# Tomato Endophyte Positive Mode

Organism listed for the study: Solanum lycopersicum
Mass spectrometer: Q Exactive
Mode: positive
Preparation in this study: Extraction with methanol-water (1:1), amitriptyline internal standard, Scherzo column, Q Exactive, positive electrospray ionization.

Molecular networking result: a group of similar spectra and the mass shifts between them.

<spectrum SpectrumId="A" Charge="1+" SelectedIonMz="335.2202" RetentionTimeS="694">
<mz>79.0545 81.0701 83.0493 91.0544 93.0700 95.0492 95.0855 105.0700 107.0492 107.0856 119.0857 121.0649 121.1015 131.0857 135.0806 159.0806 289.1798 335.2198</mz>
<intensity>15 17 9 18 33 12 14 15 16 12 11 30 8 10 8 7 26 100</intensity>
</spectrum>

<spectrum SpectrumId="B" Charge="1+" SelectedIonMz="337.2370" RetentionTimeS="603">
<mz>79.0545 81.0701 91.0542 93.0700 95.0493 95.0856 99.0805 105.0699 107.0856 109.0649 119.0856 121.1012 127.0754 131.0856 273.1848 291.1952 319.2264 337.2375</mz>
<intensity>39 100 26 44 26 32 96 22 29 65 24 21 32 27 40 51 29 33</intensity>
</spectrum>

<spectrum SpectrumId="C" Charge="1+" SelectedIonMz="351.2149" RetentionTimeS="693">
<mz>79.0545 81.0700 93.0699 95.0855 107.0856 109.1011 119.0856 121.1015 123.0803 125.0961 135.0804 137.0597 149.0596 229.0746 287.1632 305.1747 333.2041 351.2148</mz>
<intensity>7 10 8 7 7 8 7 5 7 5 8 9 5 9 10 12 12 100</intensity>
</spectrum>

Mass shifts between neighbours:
B vs A: delta m/z 2.0168, +H2
C vs A: delta m/z 15.9947, +O

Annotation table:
A: Formula C20H30O4, ion [M+H]+. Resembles 7-hydroxy-1,4a-dimethyl-9-oxo-7-propan-2-yl-2,3,4,4b,5,6,10,10a-octahydrophenanthrene-1-carboxylic acid (C12(C)CCCC(C)(C(=O)O)C1CC(=O)C1=CC(O)(C(C)C)CCC12) but not peak for peak; possibly an isomer.
B: The ion is C20H33O4+. (p = 1.00)
C: The ion is C20H31O5+. (p = 1.00)
